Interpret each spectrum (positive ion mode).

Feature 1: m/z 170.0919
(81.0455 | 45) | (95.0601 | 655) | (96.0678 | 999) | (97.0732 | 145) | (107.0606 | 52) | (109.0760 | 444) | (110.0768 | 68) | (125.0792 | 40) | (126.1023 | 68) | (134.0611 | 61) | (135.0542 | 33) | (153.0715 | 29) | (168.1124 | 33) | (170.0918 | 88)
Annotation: 3-methylhistidine, C7H11N3O2, [M+H]+, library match (level 2). SMILES Cn1cncc1CC(N)C(=O)O. Retention 14 s.
Assigned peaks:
  m/z 95.0601 C5H7N2+ from *Cc1cncn1C
  m/z 109.0760 C6H9N2+ (CH3NO2 lost)
  m/z 126.1023 C6H12N3+ (CO2 lost)
  m/z 170.0918 precursor

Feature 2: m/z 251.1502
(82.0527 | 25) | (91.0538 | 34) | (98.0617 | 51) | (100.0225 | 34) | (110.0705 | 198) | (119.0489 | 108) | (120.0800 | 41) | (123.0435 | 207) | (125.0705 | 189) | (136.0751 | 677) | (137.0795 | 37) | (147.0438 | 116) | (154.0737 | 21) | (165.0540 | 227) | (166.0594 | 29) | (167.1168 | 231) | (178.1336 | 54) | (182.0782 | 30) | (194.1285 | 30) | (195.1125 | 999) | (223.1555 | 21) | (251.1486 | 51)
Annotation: Tentative composition C12H19N4O2+. Retention 27 s.
Assigned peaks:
  m/z 110.0705 C5H8N3+ (C7H11NO2 lost)
  m/z 119.0489 C8H7O+ (C4H12N4O lost)
  m/z 120.0800 C8H10N+ (C4H9N3O2 lost)
  m/z 123.0435 C7H7O2+ (C5H12N4 lost)
  m/z 125.0705 C6H9N2O+ (C6H10N2O lost)
  m/z 136.0751 C8H10NO+ (C4H9N3O lost)
  m/z 147.0438 C9H7O2+ (C3H12N4 lost)
  m/z 167.1168 C9H15N2O+ (C3H4N2O lost)
  m/z 178.1336 C10H16N3+ (C2H3NO2 lost)
  m/z 195.1125 C10H15N2O2+ (C2H4N2 lost)
  m/z 251.1486 precursor

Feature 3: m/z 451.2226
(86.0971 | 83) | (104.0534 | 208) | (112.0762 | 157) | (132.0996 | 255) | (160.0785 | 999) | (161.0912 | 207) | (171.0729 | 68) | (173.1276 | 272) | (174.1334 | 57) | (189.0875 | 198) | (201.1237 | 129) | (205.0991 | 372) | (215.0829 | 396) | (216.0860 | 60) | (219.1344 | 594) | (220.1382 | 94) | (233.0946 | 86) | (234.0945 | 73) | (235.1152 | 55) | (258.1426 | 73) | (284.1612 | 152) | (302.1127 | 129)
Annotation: Ion C18H35N4O7S+, likely [M+H]+ of C18H34N4O7S; structure open. Retention 180 s.
Assigned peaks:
  m/z 86.0971 C5H12N+
  m/z 104.0534 C4H10NS+
  m/z 112.0762 C6H10NO+
  m/z 160.0785 C7H14NOS+
  m/z 161.0912 C6H13N2O3+
  m/z 173.1276 C8H17N2O2+
  m/z 201.1237 C9H17N2O3+
  m/z 205.0991 C8H17N2O2S+
  m/z 234.0945 C13H16NOS+
  m/z 235.1152 C14H19OS+
Candidates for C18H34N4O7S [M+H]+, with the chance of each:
  CSCCC(N)C(=O)NC(C(=O)NC(CO)C(=O)NC(CC(C)C)C(=O)O)C(C)O (in silico), p=0.12
  CCC(C)C(NC(=O)C(CO)NC(=O)C(NC(=O)C(N)CCSC)C(C)O)C(=O)O (in silico), p=0.06
  something else, p=0.82

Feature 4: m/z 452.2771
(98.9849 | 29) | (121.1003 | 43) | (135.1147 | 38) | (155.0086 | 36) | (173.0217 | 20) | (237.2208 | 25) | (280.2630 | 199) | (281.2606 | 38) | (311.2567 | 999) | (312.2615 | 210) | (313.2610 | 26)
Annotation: Fragments are those of a lysophosphatidylethanolamine. Mass fits LPE 16:1, C21H42NO7P, as [M+H]+. The chain is known only by its carbons and double bonds. Retention 394 s.
Assigned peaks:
  m/z 121.1003 C9H13+
  m/z 280.2630 C18H34NO+ (C3H9O6P lost)
  m/z 311.2567 C19H35O3+ (C2H8NO4P lost)

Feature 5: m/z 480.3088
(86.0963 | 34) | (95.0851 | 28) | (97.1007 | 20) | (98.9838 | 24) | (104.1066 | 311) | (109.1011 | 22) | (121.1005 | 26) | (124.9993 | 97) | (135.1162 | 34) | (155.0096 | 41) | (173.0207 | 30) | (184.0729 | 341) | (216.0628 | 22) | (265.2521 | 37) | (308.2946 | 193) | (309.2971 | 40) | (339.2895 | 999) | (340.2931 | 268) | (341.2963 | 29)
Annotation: Composition C23H47NO7P+; not identified further. Retention 430 s.
Assigned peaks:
  m/z 104.1066 C5H14NO+
  m/z 124.9993 C2H6O4P+
  m/z 155.0096 C3H8O5P+
  m/z 184.0729 C5H15NO4P+
  m/z 308.2946 C20H38NO+ (C3H9O6P lost)
  m/z 339.2895 C21H39O3+ (C2H8NO4P lost)

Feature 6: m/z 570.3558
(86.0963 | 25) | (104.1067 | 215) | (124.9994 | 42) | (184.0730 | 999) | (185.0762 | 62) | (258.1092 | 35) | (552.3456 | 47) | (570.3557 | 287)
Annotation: Lipid: LPC 22:5 (C30H52NO7P, [M+H]+). Double-bond position and branching are not determined. Retention 419 s.
Assigned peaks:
  m/z 104.1067 C5H14NO+
  m/z 124.9994 C2H6O4P+
  m/z 184.0730 C5H15NO4P+
  m/z 570.3557 precursor

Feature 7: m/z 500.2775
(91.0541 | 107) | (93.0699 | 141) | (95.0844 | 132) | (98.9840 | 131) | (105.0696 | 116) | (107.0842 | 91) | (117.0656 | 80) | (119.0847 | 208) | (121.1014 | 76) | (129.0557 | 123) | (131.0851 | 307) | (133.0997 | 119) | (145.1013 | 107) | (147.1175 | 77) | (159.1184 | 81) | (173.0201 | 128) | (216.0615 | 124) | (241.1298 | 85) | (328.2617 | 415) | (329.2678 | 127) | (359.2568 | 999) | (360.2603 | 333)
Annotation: Fragments are those of a lysophosphatidylethanolamine. Mass fits LPE 20:5, C25H42NO7P, as [M+H]+. Retention 391 s.
Assigned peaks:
  m/z 91.0541 C7H7+
  m/z 93.0699 C7H9+
  m/z 95.0844 C7H11+
  m/z 98.9840 H4O4P+
  m/z 105.0696 C8H9+
  m/z 119.0847 C9H11+
  m/z 121.1014 C9H13+
  m/z 131.0851 C10H11+
  m/z 145.1013 C11H13+
  m/z 173.0201 C3H10O6P+
  m/z 328.2617 C22H34NO+ (C3H9O6P lost)
  m/z 359.2568 C23H35O3+ (C2H8NO4P lost)

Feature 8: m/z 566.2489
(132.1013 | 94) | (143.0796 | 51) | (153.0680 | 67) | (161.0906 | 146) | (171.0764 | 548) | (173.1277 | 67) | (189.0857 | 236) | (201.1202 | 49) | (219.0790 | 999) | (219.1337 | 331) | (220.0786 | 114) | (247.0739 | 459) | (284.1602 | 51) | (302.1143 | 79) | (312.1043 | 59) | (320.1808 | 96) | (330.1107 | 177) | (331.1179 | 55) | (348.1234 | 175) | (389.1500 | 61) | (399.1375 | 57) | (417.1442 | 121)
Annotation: Ion C22H40N5O10S+, likely [M+H]+ of C22H39N5O10S; structure open. Retention 204 s.
Assigned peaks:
  m/z 132.1013 C6H14NO2+
  m/z 153.0680 C4H13N2O2S+
  m/z 171.0764 C7H11N2O3+
  m/z 173.1277 C8H17N2O2+
  m/z 189.0857 C7H13N2O4+
  m/z 219.1337 C9H19N2O4+
  m/z 220.0786 C12H14NOS+
  m/z 284.1602 C13H22N3O4+
  m/z 320.1808 C13H26N3O6+
  m/z 330.1107 C13H20N3O5S+
  m/z 348.1234 C15H24O7S+•
  m/z 399.1375 C17H23N2O9+ (C5H17N3OS lost)

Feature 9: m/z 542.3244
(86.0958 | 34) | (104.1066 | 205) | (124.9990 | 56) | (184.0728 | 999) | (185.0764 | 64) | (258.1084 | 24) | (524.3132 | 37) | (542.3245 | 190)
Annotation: Fragments are those of a lysophosphatidylcholine. Mass fits LPC 20:5, C28H48NO7P, as [M+H]+. Double-bond position and branching are not determined. Retention 393 s.
Assigned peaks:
  m/z 104.1066 C5H14NO+
  m/z 124.9990 C2H6O4P+
  m/z 184.0728 C5H15NO4P+
  m/z 542.3245 precursor

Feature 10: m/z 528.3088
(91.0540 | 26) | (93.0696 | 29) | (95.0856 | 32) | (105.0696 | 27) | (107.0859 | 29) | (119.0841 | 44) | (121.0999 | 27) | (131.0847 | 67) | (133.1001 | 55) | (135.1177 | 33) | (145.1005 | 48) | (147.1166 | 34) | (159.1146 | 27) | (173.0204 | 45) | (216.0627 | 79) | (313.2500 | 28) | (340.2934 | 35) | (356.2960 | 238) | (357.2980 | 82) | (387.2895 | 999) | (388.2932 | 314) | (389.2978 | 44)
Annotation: LPE 22:5, C27H46NO7P, [M+H]+; lysophosphatidylethanolamine by its class-specific fragments. Double-bond position and branching are not determined. Retention 416 s.
Assigned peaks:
  m/z 131.0847 C10H11+
  m/z 133.1001 C10H13+
  m/z 145.1005 C11H13+
  m/z 173.0204 C3H10O6P+
  m/z 216.0627 C5H15NO6P+
  m/z 387.2895 C25H39O3+ (C2H8NO4P lost)

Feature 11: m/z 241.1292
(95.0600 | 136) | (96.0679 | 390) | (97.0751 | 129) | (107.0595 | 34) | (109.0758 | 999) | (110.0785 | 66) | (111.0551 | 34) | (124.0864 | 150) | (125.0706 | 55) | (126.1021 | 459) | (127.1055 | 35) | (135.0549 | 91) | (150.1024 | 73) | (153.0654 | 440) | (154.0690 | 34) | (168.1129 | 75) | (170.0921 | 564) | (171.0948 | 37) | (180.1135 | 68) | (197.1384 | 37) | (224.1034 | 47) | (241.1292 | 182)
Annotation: Putatively Anserine (C10H16N4O3, [M+H]+): c1ncn(C)c1CC(NC(=O)CCN)C(=O)O. Retention 13 s.
Assigned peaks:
  m/z 95.0600 C5H7N2+ from *Cc1cncn1C
  m/z 97.0751 C5H9N2+ from *Cc1cncn1C
  m/z 107.0595 C6H7N2+ (C4H10N2O3 lost)
  m/z 109.0758 C6H9N2+ (C4H8N2O3 lost)
  m/z 111.0551 C5H7N2O+ (C5H10N2O2 lost)
  m/z 124.0864 C6H10N3+ (C4H7NO3 lost)
  m/z 125.0706 C6H9N2O+ (C4H8N2O2 lost)
  m/z 126.1021 C6H12N3+ (C4H5NO3 lost)
  m/z 135.0549 C7H7N2O+ (C3H10N2O2 lost)
  m/z 150.1024 C8H12N3+ (C2H5NO3 lost)
  m/z 153.0654 C7H9N2O2+ from *C(Cc1cncn1C)C(=O)O
  m/z 168.1129 C8H14N3O+ (C2H3NO2 lost)
  m/z 170.0921 C7H12N3O2+ from *NC(Cc1cncn1C)C(=O)O
  m/z 180.1135 C9H14N3O+ (CH3NO2 lost)
  m/z 197.1384 C9H17N4O+ (CO2 lost)
  m/z 241.1292 precursor

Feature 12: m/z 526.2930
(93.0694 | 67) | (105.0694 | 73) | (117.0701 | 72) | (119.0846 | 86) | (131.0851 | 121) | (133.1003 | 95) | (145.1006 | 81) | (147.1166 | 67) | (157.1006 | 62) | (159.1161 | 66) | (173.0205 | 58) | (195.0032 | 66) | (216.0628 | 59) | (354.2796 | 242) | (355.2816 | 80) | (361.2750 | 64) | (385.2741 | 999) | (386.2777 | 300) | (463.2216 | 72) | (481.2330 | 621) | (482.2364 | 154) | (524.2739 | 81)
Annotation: Level 3: LPE 22:6 | C27H44NO7P | [M+H]+. Retention 408 s.
Assigned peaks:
  m/z 93.0694 C7H9+
  m/z 105.0694 C8H9+
  m/z 117.0701 C9H9+
  m/z 119.0846 C9H11+
  m/z 131.0851 C10H11+
  m/z 133.1003 C10H13+
  m/z 145.1006 C11H13+
  m/z 147.1166 C11H15+
  m/z 157.1006 C12H13+
  m/z 159.1161 C12H15+
  m/z 173.0205 C3H10O6P+
  m/z 216.0628 C5H15NO6P+
  m/z 385.2741 C25H37O3+ (C2H8NO4P lost)
  m/z 463.2216 C25H36O6P+ (C2H9NO lost)
  m/z 481.2330 C25H38O7P+ (C2H7N lost)

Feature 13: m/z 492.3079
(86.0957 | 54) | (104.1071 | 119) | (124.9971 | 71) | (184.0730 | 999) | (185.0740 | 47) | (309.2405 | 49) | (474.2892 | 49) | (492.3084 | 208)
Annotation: lysophosphatidylcholine; LPC 16:2; C24H46NO7P; [M+H]+. Retention 387 s.
Assigned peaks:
  m/z 86.0957 C5H12N+
  m/z 104.1071 C5H14NO+
  m/z 184.0730 C5H15NO4P+
  m/z 309.2405 C19H33O3+ (C5H14NO4P lost)
  m/z 492.3084 precursor

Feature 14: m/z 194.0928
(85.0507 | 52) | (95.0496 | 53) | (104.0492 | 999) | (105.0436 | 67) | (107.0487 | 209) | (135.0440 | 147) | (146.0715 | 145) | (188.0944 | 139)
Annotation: Composition C9H12N3O2+; not identified further. Retention 286 s.
Assigned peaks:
  m/z 95.0496 C6H7O+ (C3H5N3O lost)
  m/z 104.0492 C7H6N+ (C2H6N2O2 lost)
  m/z 105.0436 C6H5N2+ (C3H7NO2 lost)
  m/z 107.0487 C7H7O+ (C2H5N3O lost)
  m/z 135.0440 C8H7O2+ (CH5N3 lost)
  m/z 146.0715 C8H8N3+ (CH4O2 lost)
Candidates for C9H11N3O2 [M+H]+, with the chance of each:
  2-(diaminomethylideneamino)-2-phenylacetic acid, NC(N)=NC(C(=O)O)c1ccccc1, p=0.15
  something else, p=0.85

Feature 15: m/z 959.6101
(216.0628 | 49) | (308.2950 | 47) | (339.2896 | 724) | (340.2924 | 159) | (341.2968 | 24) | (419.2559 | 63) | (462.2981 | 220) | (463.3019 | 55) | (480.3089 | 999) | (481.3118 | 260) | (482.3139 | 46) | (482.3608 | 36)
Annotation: Composition C46H93N2O14P2+; not identified further. Likely class: Glycerophospholipids. Retention 430 s.
Assigned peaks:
  m/z 216.0628 C5H15NO6P+
  m/z 308.2950 C20H38NO+
  m/z 339.2896 C21H39O3+

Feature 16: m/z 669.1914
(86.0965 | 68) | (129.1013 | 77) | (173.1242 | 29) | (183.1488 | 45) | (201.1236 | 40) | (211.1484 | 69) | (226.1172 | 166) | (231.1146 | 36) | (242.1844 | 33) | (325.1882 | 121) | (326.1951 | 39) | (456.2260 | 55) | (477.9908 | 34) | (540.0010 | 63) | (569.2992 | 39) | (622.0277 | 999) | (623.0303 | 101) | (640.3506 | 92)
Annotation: Unassigned. Retention 323 s.

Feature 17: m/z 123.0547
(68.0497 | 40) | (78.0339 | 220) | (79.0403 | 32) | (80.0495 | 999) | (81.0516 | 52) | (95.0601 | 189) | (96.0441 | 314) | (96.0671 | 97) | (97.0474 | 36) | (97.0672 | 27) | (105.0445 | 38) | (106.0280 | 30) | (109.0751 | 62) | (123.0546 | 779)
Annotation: Ion C6H7N2O+, likely [M+H]+ of C6H6N2O; structure open. Likely class: Pyridines and derivatives. Retention 20 s.
Assigned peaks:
  m/z 68.0497 C4H6N+ (C2HNO lost)
  m/z 78.0339 C5H4N+ (CH3NO lost)
  m/z 80.0495 C5H6N+ (HNCO lost)
  m/z 95.0601 C5H7N2+ (CO lost)
  m/z 96.0441 C5H6NO+ (HCN lost)
  m/z 123.0546 precursor
Candidates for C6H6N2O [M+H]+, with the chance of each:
  4H-pyridine-4-carboxamide, NC(=O)C1C=C=NC=C1, p=0.19
  Nicotinamide, NC(=O)c1cccnc1, p=0.15
  something else, p=0.66

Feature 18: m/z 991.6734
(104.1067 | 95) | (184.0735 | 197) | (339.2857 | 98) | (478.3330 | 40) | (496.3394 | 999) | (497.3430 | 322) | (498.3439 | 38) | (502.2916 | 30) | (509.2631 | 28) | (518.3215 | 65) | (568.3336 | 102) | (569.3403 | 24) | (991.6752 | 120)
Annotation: Composition C48H101N2O14P2+; not identified further. Likely class: Glycerophospholipids. Retention 423 s.
Assigned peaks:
  m/z 104.1067 C5H14NO+
  m/z 184.0735 C5H15NO4P+
  m/z 518.3215 C26H49NO7P+
  m/z 568.3336 C23H56NO10P2+
  m/z 991.6752 precursor

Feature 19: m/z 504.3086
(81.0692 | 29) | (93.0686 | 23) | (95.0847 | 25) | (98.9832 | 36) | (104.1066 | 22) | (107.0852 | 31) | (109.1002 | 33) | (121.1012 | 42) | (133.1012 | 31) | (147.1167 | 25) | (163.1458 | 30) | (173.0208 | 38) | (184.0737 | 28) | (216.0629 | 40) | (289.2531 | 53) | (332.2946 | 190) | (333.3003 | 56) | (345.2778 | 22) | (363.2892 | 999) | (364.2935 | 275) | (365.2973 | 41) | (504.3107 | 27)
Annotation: Level 3: LPE 20:3 | C25H46NO7P | [M+H]+. The chain is known only by its carbons and double bonds. Retention 421 s.
Assigned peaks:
  m/z 121.1012 C9H13+
  m/z 332.2946 C22H38NO+ (C3H9O6P lost)
  m/z 363.2892 C23H39O3+ (C2H8NO4P lost)
  m/z 504.3107 precursor

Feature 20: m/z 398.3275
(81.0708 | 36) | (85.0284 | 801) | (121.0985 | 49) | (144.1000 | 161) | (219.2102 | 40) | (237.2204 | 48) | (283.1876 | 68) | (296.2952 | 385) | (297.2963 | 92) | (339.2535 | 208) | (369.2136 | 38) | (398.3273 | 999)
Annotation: acylcarnitine; CAR 16:1; C23H43NO4; [M+H]+. Double-bond position and branching are not determined. Retention 418 s.
Assigned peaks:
  m/z 85.0284 C4H5O2+
  m/z 219.2102 C16H27+ (C7H17NO4 lost)
  m/z 237.2204 C16H29O+ (C7H15NO3 lost)
  m/z 398.3273 precursor

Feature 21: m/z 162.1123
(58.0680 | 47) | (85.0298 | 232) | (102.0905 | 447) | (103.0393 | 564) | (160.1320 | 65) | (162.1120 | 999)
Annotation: Composition C7H16NO3+; not identified further. Retention 16 s.
Assigned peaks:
  m/z 102.0905 C5H12NO+ (C2H4O2 lost)
  m/z 103.0393 C4H7O3+ (C3H9N lost)
  m/z 162.1120 precursor

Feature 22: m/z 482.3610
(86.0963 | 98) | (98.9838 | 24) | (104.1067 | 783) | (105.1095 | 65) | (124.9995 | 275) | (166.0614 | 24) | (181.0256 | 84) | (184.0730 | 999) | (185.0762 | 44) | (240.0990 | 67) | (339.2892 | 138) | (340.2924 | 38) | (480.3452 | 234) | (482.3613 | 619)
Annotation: [M+H]+ of C24H52NO6P. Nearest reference: LPC O-16:0; the fit is partial. The spectrum gives chain length, not branching or attachment site. (ether lysophosphatidylcholine). Retention 432 s.
Assigned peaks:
  m/z 86.0963 C5H12N+
  m/z 98.9838 H4O4P+
  m/z 104.1067 C5H14NO+
  m/z 124.9995 C2H6O4P+
  m/z 166.0614 C5H13NO3P+
  m/z 184.0730 C5H15NO4P+
  m/z 482.3613 precursor

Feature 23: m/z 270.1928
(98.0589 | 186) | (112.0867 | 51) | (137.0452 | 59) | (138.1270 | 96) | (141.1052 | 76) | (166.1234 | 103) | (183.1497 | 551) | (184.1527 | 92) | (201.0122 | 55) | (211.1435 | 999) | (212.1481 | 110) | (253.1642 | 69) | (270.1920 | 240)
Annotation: Ion C12H24N5O2+, likely [M+H]+ of C12H23N5O2; structure open. Retention 49 s.
Assigned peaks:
  m/z 98.0589 C5H8NO+ (C7H16N4O lost)
  m/z 112.0867 C5H10N3+ (C7H14N2O2 lost)
  m/z 137.0452 C5H5N4O+ (C7H19NO lost)
  m/z 138.1270 C9H16N+ (C3H8N4O2 lost)
  m/z 211.1435 C11H19N2O2+ (CH5N3 lost)
  m/z 253.1642 C12H21N4O2+ (NH3 lost)
  m/z 270.1920 precursor
Candidates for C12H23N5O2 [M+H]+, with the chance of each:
  cyclo(L-Leu-Arg), CC(C)CC1NC(=O)C(CCCNC(=N)N)NC1=O, p=0.44
  CCC(C)C1NC(=O)C(CCCNC(=N)N)NC1=O (in silico), p=0.07
  something else, p=0.49

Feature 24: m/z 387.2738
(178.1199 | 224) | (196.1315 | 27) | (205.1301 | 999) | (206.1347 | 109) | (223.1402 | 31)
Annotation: Composition C20H36N4NaO2+; not identified further. Retention 247 s.
Assigned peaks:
  m/z 178.1199 C9H17NNaO+
  m/z 205.1301 C10H18N2NaO+ (C10H18N2O lost)

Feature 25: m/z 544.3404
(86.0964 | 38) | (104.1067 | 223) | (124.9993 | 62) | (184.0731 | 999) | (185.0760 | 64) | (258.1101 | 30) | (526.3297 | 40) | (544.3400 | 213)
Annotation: lysophosphatidylcholine; LPC 20:4; C28H50NO7P; [M+H]+. Retention 411 s.
Assigned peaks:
  m/z 104.1067 C5H14NO+
  m/z 124.9993 C2H6O4P+
  m/z 184.0731 C5H15NO4P+
  m/z 544.3400 precursor

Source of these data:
Source given for the study: food metagenome
MS platform: maXis
Extract: ethanol-water
Material: food
Method: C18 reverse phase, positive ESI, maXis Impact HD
Study: GFOP - Food - Plate1-26;28
Tags: Food, Global FoodOmics, GFOP, Beverage
Accession: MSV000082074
